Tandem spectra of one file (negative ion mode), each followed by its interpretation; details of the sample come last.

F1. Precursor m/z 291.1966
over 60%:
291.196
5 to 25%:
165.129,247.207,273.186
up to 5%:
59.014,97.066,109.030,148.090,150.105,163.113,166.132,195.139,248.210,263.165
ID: Ion C18H27O3-, likely [M-H]- of C18H28O3; structure open. Class: Fatty Acyls. Collision energy 27.5.
Candidates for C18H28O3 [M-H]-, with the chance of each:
8-[3-oxo-2-[(E)-pent-2-enyl]cyclopenten-1-yl]octanoic acid, CCC=CCC1=C(CCCCCCCC(=O)O)CCC1=O 28%
10-OPDA, CCC=CCC1C=CC(=O)C1CCCCCCCC(=O)O 12%
CCCCC=CC1CCC(=O)C1CC=CCCCC(=O)O 4%
none of these 56%
Fragment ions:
109.030 = C6H5O2- loss of C12H22O
163.113 = C11H15O- loss of C7H12O2
165.129 = C11H17O- loss of C7H10O2
195.139 = C12H19O2- loss of C6H8O
247.207 = C17H27O- loss of CO2
273.186 = C18H25O2- loss of H2O
291.196 = C18H27O3- (precursor)

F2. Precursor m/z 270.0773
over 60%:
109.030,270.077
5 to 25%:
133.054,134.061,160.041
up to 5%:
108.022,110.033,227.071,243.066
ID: Composition C15H12NO4-; not identified further. Collision energy 27.5.
Fragment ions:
109.030 = C6H5O2- loss of C9H7NO2
134.061 = C8H8NO- loss of C7H4O3
160.041 = C9H6NO2- loss of C6H6O2
270.077 = C15H12NO4- (precursor)

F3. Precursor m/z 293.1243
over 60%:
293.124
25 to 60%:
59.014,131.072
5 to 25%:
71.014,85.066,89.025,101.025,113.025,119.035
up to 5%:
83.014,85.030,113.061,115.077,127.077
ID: Ion C12H21O8-, likely [M-H]- of C12H22O8; structure open. Collision energy 27.5.
Fragment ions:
59.014 = C2H3O2-
71.014 = C3H3O2-
85.030 = C4H5O2-
85.066 = C5H9O-
89.025 = C3H5O3-
101.025 = C4H5O3- loss of C8H16O5
113.025 = C5H5O3- loss of C7H16O5
113.061 = C6H9O2- loss of C6H12O6
119.035 = C4H7O4- loss of C8H14O4
131.072 = C6H11O3- loss of C6H10O5
293.124 = C12H21O8- (precursor)

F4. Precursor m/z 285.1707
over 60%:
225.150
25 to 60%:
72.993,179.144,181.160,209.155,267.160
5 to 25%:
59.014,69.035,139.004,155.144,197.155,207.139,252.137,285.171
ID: Composition C15H25O5-; not identified further. Collision energy 27.5.
Fragment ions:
59.014 = C2H3O2-
69.035 = C4H5O-
72.993 = C2HO3-
155.144 = C10H19O- loss of C5H6O4
179.144 = C12H19O- loss of C3H6O4
181.160 = C12H21O- loss of C3H4O4
197.155 = C12H21O2- loss of C3H4O3
207.139 = C13H19O2- loss of C2H6O3
209.155 = C13H21O2- loss of C2H4O3
225.150 = C13H21O3- loss of C2H4O2
252.137 = C14H20O4-•
267.160 = C15H23O4- loss of H2O
285.171 = C15H25O5- (precursor)

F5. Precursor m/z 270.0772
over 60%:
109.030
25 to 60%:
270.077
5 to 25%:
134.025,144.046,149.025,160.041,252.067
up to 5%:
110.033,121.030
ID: Composition C15H12NO4-; not identified further. Collision energy 27.5.
Fragment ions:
109.030 = C6H5O2- loss of C9H7NO2
121.030 = C7H5O2- loss of C8H7NO2
134.025 = C7H4NO2- loss of C8H8O2
144.046 = C9H6NO- loss of C6H6O3
149.025 = C8H5O3- loss of C7H7NO
160.041 = C9H6NO2- loss of C6H6O2
252.067 = C15H10NO3- loss of H2O
270.077 = C15H12NO4- (precursor)

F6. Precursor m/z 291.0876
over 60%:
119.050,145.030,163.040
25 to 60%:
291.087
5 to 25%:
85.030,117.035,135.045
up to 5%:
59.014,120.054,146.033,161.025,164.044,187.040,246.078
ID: Ion C15H15O6-, likely [M-H]- of C15H16O6; structure open. Collision energy 27.5.
Fragment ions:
85.030 = C4H5O2-
117.035 = C8H5O- loss of C7H10O5
119.050 = C8H7O- loss of C7H8O5
135.045 = C8H7O2- loss of C7H8O4
145.030 = C9H5O2- loss of C6H10O4
163.040 = C9H7O3- loss of C6H8O3
291.087 = C15H15O6- (precursor)

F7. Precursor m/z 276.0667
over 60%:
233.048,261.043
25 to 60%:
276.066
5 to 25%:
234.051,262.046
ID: Ion C17H10NO3-, likely [M-H]- of C17H11NO3; structure open. Collision energy 27.5.
Candidates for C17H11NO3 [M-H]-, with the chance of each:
7-Oxodehydroasimilobine, COc1c(O)cc2ccnc3c2c1-c1ccccc1C3=O 6%
COc1cc2ccnc3c2c(c1O)-c1ccccc1C3=O 5%
none of these 89%

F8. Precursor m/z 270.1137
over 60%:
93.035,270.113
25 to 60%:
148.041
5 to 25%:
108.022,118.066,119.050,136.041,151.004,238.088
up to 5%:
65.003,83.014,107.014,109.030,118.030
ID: Ion C16H16NO3-, likely [M-H]- of C16H17NO3; structure open. Class: Benzene and substituted derivatives. Collision energy 27.5.
Candidates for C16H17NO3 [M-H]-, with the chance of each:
COC(CNC(=O)c1ccc(O)cc1)c1ccccc1 (in silico) 9%
COC(CNC(=O)c1cccc(O)c1)c1ccccc1 (in silico) 4%
4-hydroxy-N-[2-(2-methoxyphenyl)ethyl]benzamide, COc1ccccc1CCNC(=O)c1ccc(O)cc1 4%
none of these 83%
Fragment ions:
65.003 = C4HO-
93.035 = C6H5O- loss of C10H11NO2
108.022 = C6H4O2-•
118.030 = C7H4NO- loss of C9H12O2
118.066 = C8H8N- loss of C8H8O3
119.050 = C8H7O- loss of C8H9NO2
136.041 = C7H6NO2- loss of C9H10O
148.041 = C8H6NO2- loss of C8H10O
238.088 = C15H12NO2- loss of CH4O
270.113 = C16H16NO3- (precursor)

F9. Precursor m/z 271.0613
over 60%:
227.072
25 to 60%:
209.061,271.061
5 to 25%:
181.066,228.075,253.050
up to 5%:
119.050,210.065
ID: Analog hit: Hydrangenol | O=C1OC(c2ccc(O)cc2)Cc2cccc(O)c21 | [M-H]- | delta +15.9949 | +O. (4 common, 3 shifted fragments) Formula C15H12O5, [M-H]-. The scaffold is a hypothesis. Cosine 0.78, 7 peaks. Collision energy 27.5.
Fragment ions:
119.050 = C8H7O- loss of C7H4O4
181.066 = C13H9O- loss of C2H2O4
209.061 = C14H9O2- loss of CH2O3
227.072 = C14H11O3- loss of CO2
253.050 = C15H9O4- loss of H2O
271.061 = C15H11O5- (precursor)

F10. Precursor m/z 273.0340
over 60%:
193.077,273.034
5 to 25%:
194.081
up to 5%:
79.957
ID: Best structure, with high confidence: Ensulizole, O=S(=O)(O)c1ccc2nc(-c3ccccc3)[nH]c2c1 (C13H10N2O3S, [M-H]-). Class: Benzimidazoles. Collision energy 27.5.
Candidates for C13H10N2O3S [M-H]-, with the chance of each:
Ensulizole, O=S(=O)(O)c1ccc2nc(-c3ccccc3)[nH]c2c1 91%
none of these 9%
Fragment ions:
193.077 = C13H9N2- from *c1ccc2nc(-c3ccccc3)[nH]c2c1
273.034 = C13H9N2O3S- (precursor)

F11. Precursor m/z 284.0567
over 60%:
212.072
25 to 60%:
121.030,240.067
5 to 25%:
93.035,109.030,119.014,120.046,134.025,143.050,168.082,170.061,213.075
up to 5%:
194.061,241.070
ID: Ion C15H10NO5-, likely [M-H]- of C15H11NO5; structure open. Collision energy 27.5.
Fragment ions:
93.035 = C6H5O- loss of C9H5NO4
109.030 = C6H5O2- loss of C9H5NO3
120.046 = C7H6NO- loss of C8H4O4
121.030 = C7H5O2- loss of C8H5NO3
134.025 = C7H4NO2- loss of C8H6O3
143.050 = C10H7O- loss of C5H3NO4
168.082 = C12H10N- loss of C3O5
170.061 = C11H8NO- loss of C4H2O4
194.061 = C13H8NO- loss of C2H2O4
212.072 = C13H10NO2- loss of C2O3
240.067 = C14H10NO3- loss of CO2

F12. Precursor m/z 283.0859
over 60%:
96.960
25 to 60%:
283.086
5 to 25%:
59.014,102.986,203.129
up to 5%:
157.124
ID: Ion C10H19O7S-, likely [M-H]- of C10H20O7S; structure open. Collision energy 27.5.
Fragment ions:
59.014 = C2H3O2-
96.960 = HO4S- loss of C10H18O3
102.986 = C3H3O2S- loss of C7H16O5
203.129 = C10H19O4- loss of SO3
283.086 = C10H19O7S- (precursor)

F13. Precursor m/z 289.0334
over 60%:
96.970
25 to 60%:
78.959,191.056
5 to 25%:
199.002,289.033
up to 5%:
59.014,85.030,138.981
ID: Composition C7H14O10P-; not identified further. Collision energy 27.5.
Fragment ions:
78.959 = O3P-
85.030 = C4H5O2-
96.970 = H2O4P- loss of C7H12O6
138.981 = C2H4O5P- loss of C5H10O5
191.056 = C7H11O6- loss of H3PO4
199.002 = C4H8O7P- loss of C3H6O3
289.033 = C7H14O10P- (precursor)

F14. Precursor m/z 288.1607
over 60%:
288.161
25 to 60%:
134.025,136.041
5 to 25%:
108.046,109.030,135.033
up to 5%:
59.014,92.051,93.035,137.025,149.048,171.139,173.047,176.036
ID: Ion C17H22NO3-, likely [M-H]- of C17H23NO3; structure open. Collision energy 27.5.
Fragment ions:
59.014 = C2H3O2-
93.035 = C6H5O- loss of C11H17NO2
108.046 = C6H6NO- loss of C11H16O2
109.030 = C6H5O2- loss of C11H17NO
134.025 = C7H4NO2- loss of C10H18O
135.033 = C7H5NO2-•
136.041 = C7H6NO2- loss of C10H16O
176.036 = C9H6NO3- loss of C8H16
288.161 = C17H22NO3- (precursor)

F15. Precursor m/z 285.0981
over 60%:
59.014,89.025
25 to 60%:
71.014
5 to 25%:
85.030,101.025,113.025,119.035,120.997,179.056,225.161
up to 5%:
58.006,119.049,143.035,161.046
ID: Ion C13H17O7-, likely [M-H]- of C13H18O7; structure open. Collision energy 27.5.
Candidates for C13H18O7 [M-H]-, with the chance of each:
2-hydroxybenzyl beta-d-glucopyranoside, OCC1OC(OCc2ccccc2O)C(O)C(O)C1O 19%
OCC1OC(OCc2ccc(O)cc2)C(O)C(O)C1O 3%
none of these 78%
Fragment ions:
59.014 = C2H3O2-
71.014 = C3H3O2-
85.030 = C4H5O2-
89.025 = C3H5O3- loss of C10H12O4
101.025 = C4H5O3- loss of C9H12O4
113.025 = C5H5O3- loss of C8H12O4
119.035 = C4H7O4- loss of C9H10O3
143.035 = C6H7O4- loss of C7H10O3
161.046 = C6H9O5- loss of C7H8O2
179.056 = C6H11O6- loss of C7H6O

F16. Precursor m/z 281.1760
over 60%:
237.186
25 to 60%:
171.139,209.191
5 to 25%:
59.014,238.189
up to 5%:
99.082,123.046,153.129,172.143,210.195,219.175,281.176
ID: Ion C16H25O4-, likely [M-H]- of C16H26O4; structure open. Collision energy 27.5.
Candidates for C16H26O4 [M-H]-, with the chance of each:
CCCCCCCCCC(=O)C1(O)OC(=O)C(C)=C1C (in silico) 18%
3-(1-hydroxydecylidene)-6-methyloxane-2,4-dione, CCCCCCCCCC(O)=C1C(=O)CC(C)OC1=O 11%
none of these 71%
Fragment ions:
59.014 = C2H3O2-
171.139 = C10H19O2- loss of C6H6O2
209.191 = C14H25O- loss of C2O3
237.186 = C15H25O2- loss of CO2
281.176 = C16H25O4- (precursor)

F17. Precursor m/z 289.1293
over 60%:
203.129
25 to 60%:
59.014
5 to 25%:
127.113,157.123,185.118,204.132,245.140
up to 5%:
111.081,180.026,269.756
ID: Composition C13H21O7-; not identified further. Collision energy 27.5.
Fragment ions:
59.014 = C2H3O2-
127.113 = C8H15O- loss of C5H6O6
157.123 = C9H17O2- loss of C4H4O5
185.118 = C10H17O3- loss of C3H4O4
203.129 = C10H19O4- loss of C3H2O3
245.140 = C12H21O5- loss of CO2

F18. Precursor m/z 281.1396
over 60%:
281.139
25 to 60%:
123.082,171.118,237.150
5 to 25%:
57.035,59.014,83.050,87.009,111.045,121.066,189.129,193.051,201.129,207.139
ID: Ion C15H21O5-, likely [M-H]- of C15H22O5; structure open. Class: Prenol lipids. Collision energy 27.5.
Candidates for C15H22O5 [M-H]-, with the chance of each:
CC(C=CC1(O)C2(C)COC1(C)CC(O)C2)=CC(=O)O 43%
CC(C=CC1CC2(CO2)CC(CC(=O)O)O1)=CCCO 9%
none of these 48%
Fragment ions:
57.035 = C3H5O-
59.014 = C2H3O2-
83.050 = C5H7O- loss of C10H14O4
87.009 = C3H3O3- loss of C12H18O2
111.045 = C6H7O2- loss of C9H14O3
121.066 = C8H9O- loss of C7H12O4
123.082 = C8H11O- loss of C7H10O4
171.118 = C13H15- loss of C2H6O5
189.129 = C13H17O- loss of C2H4O4
193.051 = C10H9O4- loss of C5H12O
201.129 = C14H17O- loss of CH4O4
207.139 = C13H19O2- loss of C2H2O3
237.150 = C14H21O3- loss of CO2
281.139 = C15H21O5- (precursor)

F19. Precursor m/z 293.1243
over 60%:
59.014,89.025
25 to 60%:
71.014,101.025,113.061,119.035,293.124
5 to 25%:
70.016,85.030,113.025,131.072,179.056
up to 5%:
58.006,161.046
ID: Ion C12H21O8-, likely [M-H]- of C12H22O8; structure open. Collision energy 27.5.
Fragment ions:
59.014 = C2H3O2-
71.014 = C3H3O2-
85.030 = C4H5O2-
89.025 = C3H5O3-
101.025 = C4H5O3- loss of C8H16O5
113.025 = C5H5O3- loss of C7H16O5
113.061 = C6H9O2- loss of C6H12O6
119.035 = C4H7O4- loss of C8H14O4
131.072 = C6H11O3- loss of C6H10O5
161.046 = C6H9O5- loss of C6H12O3
179.056 = C6H11O6- loss of C6H10O2
293.124 = C12H21O8- (precursor)

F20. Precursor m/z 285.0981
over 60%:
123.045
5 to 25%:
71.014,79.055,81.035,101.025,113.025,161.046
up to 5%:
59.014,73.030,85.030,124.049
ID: Ion C13H17O7-, likely [M-H]- of C13H18O7; structure open. Collision energy 27.5.
Candidates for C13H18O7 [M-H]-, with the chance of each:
OCC1OC(OCc2cccc(O)c2)C(O)C(O)C1O 4%
Gastrodin, OCc1ccc(OC2OC(CO)C(O)C(O)C2O)cc1 4%
OCc1cccc(OC2C(O)OC(CO)C(O)C2O)c1 3%
none of these 89%
Fragment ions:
71.014 = C3H3O2-
79.055 = C6H7-
81.035 = C5H5O-
85.030 = C4H5O2-
101.025 = C4H5O3- loss of C9H12O4
113.025 = C5H5O3- loss of C8H12O4
123.045 = C7H7O2- loss of C6H10O5
161.046 = C6H9O5- loss of C7H8O2

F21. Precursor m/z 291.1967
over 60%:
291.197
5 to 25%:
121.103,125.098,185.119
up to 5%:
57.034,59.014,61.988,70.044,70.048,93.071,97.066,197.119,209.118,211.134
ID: Composition C18H27O3-; not identified further. Collision energy 27.5.
Fragment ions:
57.034 = C3H5O-
59.014 = C2H3O2-
93.071 = C7H9- loss of C11H18O3
97.066 = C6H9O- loss of C12H18O2
121.103 = C9H13- loss of C9H14O3
125.098 = C8H13O- loss of C10H14O2
185.119 = C10H17O3- loss of C8H10
197.119 = C11H17O3- loss of C7H10
209.118 = C12H17O3- loss of C6H10
211.134 = C12H19O3- loss of C6H8
291.197 = C18H27O3- (precursor)

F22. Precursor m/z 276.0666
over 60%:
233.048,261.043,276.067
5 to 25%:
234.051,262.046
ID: Ion C17H10NO3-, likely [M-H]- of C17H11NO3; structure open. Collision energy 27.5.
Candidates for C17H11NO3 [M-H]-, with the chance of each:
7-Oxodehydroasimilobine, COc1c(O)cc2ccnc3c2c1-c1ccccc1C3=O 6%
COc1cc2ccnc3c2c(c1O)-c1ccccc1C3=O 5%
none of these 89%

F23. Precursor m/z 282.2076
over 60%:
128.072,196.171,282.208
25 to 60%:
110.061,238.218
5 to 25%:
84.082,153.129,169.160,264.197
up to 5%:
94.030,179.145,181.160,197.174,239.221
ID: Composition C16H28NO3-; not identified further. Collision energy 27.5.
Fragment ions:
84.082 = C5H10N- loss of C11H18O3
94.030 = C5H4NO- loss of C11H24O2
110.061 = C6H8NO- loss of C10H20O2
128.072 = C6H10NO2- loss of C10H18O
153.129 = C10H17O- loss of C6H11NO2
169.160 = C11H21O- loss of C5H7NO2
179.145 = C12H19O- loss of C4H9NO2
181.160 = C12H21O- loss of C4H7NO2
196.171 = C12H22NO- loss of C4H6O2
238.218 = C15H28NO- loss of CO2
264.197 = C16H26NO2- loss of H2O
282.208 = C16H28NO3- (precursor)

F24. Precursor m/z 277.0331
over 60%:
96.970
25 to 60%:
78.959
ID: Ion C6H14O10P-, likely [M-H]- of C6H15O10P; structure open. Collision energy 27.5.
Candidates, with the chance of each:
O=P(O)(O)OC(O)C(O)C(O)C(O)C(O)CO as [M-H]- 29%
Xylitol 5-phosphate, O=P(O)(O)OCC(O)C(O)C(O)CO as [M+HCOO]- 16%
O=P(O)(O)OCC(O)C(O)C(O)C(O)C(O)O as [M-H]- (in silico) 3%
none of these 52%
Fragment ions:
78.959 = O3P- loss of C6H14O7
96.970 = H2O4P- loss of C6H12O6

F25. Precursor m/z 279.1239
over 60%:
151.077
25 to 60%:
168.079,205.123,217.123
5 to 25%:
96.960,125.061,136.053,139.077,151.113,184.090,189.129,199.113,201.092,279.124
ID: Ion C15H19O5-, likely [M-H]- of C15H20O5; structure open. Collision energy 27.5.
Candidates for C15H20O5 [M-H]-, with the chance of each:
Phaseic acid, CC(C=CC1(O)C2(C)COC1(C)CC(=O)C2)=CC(=O)O 22%
CC(C=CC1(O)C(C)(C)CC(=O)CC12CO2)=CC(=O)O 4%
CC(C=CC12OCC1(O)CC(=O)CC2(C)C)=CC(=O)O 4%
none of these 70%
Fragment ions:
125.061 = C7H9O2- loss of C8H10O3
136.053 = C8H8O2-•
139.077 = C8H11O2- loss of C7H8O3
151.077 = C9H11O2- loss of C6H8O3
151.113 = C10H15O- loss of C5H4O4
168.079 = C9H12O3-•
184.090 = C13H12O-•
189.129 = C13H17O- loss of C2H2O4
199.113 = C14H15O- loss of CH4O4
201.092 = C13H13O2- loss of C2H6O3
205.123 = C13H17O2- loss of C2H2O3
217.123 = C14H17O2- loss of CH2O3
279.124 = C15H19O5- (precursor)

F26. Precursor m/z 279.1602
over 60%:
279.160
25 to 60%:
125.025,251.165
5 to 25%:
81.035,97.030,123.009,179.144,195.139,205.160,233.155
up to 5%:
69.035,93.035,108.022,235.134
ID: Composition C16H23O4-; not identified further. Collision energy 27.5.
Fragment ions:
69.035 = C4H5O-
81.035 = C5H5O- loss of C11H18O3
93.035 = C6H5O- loss of C10H18O3
97.030 = C5H5O2- loss of C11H18O2
125.025 = C6H5O3- loss of C10H18O
179.144 = C12H19O- loss of C4H4O3
195.139 = C12H19O2- loss of C4H4O2
205.160 = C14H21O- loss of C2H2O3
233.155 = C15H21O2- loss of CH2O2
235.134 = C14H19O3- loss of C2H4O
251.165 = C15H23O3- loss of CO
279.160 = C16H23O4- (precursor)

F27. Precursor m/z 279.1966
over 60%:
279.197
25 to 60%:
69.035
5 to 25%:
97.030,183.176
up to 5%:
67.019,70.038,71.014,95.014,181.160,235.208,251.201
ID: Ion C17H27O3-, likely [M-H]- of C17H28O3; structure open. Collision energy 27.5.
Candidates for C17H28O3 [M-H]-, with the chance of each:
CCCCCCCCCCCC(O)C=C1C=CC(=O)O1 (in silico) 13%
none of these 87%
Fragment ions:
69.035 = C4H5O-
97.030 = C5H5O2- loss of C12H22O
183.176 = C12H23O- loss of C5H4O2
279.197 = C17H27O3- (precursor)

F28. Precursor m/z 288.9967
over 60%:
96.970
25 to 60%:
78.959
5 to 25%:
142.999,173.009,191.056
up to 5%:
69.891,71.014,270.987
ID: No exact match. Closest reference: 6-phosphogluconic acid, O=C(O)C(O)C(O)C(O)C(O)COP(=O)(O)O ([M-H]- 275.0174), shifted by +13.9793 (+O -H2). (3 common, 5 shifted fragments) Ion C6H10O11P-, neutral C6H11O11P. Probably CH2 oxidized to a carbonyl; the site is not known. The scaffold is a hypothesis. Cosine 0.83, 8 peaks. Collision energy 27.5.
Fragment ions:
71.014 = C3H3O2-
78.959 = O3P-
96.970 = H2O4P- loss of C6H8O7
142.999 = C5H3O5- loss of CH7O6P
270.987 = C6H8O10P- loss of H2O

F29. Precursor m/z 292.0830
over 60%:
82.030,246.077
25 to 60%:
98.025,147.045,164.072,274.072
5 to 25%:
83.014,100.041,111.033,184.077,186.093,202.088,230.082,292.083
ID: Composition C14H14NO6-; not identified further. Class: Carboxylic acids and derivatives. Collision energy 27.5.
Fragment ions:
82.030 = C4H4NO-
83.014 = C4H3O2-
98.025 = C4H4NO2- loss of C10H10O4
100.041 = C4H6NO2- loss of C10H8O4
111.033 = C5H5NO2-•
147.045 = C9H7O2- loss of C5H7NO4
164.072 = C9H10NO2- loss of C5H4O4
184.077 = C12H10NO- loss of C2H4O5
186.093 = C12H12NO- loss of C2H2O5
202.088 = C12H12NO2- loss of C2H2O4
230.082 = C13H12NO3- loss of CH2O3
246.077 = C13H12NO4- loss of CH2O2
274.072 = C14H12NO5- loss of H2O
292.083 = C14H14NO6- (precursor)

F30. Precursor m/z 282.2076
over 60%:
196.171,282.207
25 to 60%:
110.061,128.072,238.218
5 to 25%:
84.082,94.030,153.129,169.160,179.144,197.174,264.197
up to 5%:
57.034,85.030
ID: Composition C16H28NO3-; not identified further. Collision energy 27.5.
Fragment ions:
57.034 = C3H5O-
84.082 = C5H10N- loss of C11H18O3
85.030 = C4H5O2- loss of C12H23NO
94.030 = C5H4NO- loss of C11H24O2
110.061 = C6H8NO- loss of C10H20O2
128.072 = C6H10NO2- loss of C10H18O
153.129 = C10H17O- loss of C6H11NO2
169.160 = C11H21O- loss of C5H7NO2
179.144 = C12H19O- loss of C4H9NO2
196.171 = C12H22NO- loss of C4H6O2
238.218 = C15H28NO- loss of CO2
264.197 = C16H26NO2- loss of H2O
282.207 = C16H28NO3- (precursor)

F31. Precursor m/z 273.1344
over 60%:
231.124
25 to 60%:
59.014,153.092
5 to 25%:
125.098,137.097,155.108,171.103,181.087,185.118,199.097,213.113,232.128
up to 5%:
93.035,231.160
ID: Composition C13H21O6-; not identified further. Collision energy 27.5.
Fragment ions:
59.014 = C2H3O2-
93.035 = C6H5O- loss of C7H16O5
125.098 = C8H13O- loss of C5H8O5
137.097 = C9H13O- loss of C4H8O5
153.092 = C9H13O2- loss of C4H8O4
155.108 = C9H15O2- loss of C4H6O4
171.103 = C9H15O3- loss of C4H6O3
181.087 = C10H13O3- loss of C3H8O3
185.118 = C10H17O3- loss of C3H4O3
199.097 = C10H15O4- loss of C3H6O2
213.113 = C11H17O4- loss of C2H4O2
231.124 = C11H19O5- loss of C2H2O

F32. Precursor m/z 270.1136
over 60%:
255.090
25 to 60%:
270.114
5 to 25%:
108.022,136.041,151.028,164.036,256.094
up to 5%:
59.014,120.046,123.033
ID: Ion C16H16NO3-, likely [M-H]- of C16H17NO3; structure open. Collision energy 27.5.
Candidates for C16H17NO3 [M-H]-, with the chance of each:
3-hydroxy-4-methoxy-N-(2-phenylethyl)benzamide, COc1ccc(C(=O)NCCc2ccccc2)cc1O 22%
4-hydroxy-3-methoxy-N-(2-phenylethyl)benzamide, COc1cc(C(=O)NCCc2ccccc2)ccc1O (in silico) 18%
none of these 60%
Fragment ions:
136.041 = C7H6NO2- loss of C9H10O
151.028 = C7H5NO3-•
164.036 = C8H6NO3- loss of C8H10
255.090 = C15H13NO3-•
270.114 = C16H16NO3- (precursor)

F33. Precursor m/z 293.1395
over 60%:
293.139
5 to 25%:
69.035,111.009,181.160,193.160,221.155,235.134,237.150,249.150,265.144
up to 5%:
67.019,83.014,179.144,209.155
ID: Ion C16H21O5-, likely [M-H]- of C16H22O5; structure open. Collision energy 27.5.
Fragment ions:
67.019 = C4H3O-
69.035 = C4H5O-
83.014 = C4H3O2-
111.009 = C5H3O3- loss of C11H18O2
179.144 = C12H19O- loss of C4H2O4
193.160 = C13H21O- loss of C3O4
209.155 = C13H21O2- loss of C3O3
221.155 = C14H21O2- loss of C2O3
235.134 = C14H19O3- loss of C2H2O2
237.150 = C14H21O3- loss of C2O2
249.150 = C15H21O3- loss of CO2
265.144 = C15H21O4- loss of CO
293.139 = C16H21O5- (precursor)

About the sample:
Study organism: Houttuynia cordata
MS platform: Q Exactive
Project: Reference metabolome of Houttuynia cordata, several tissues, redundant spectra removed
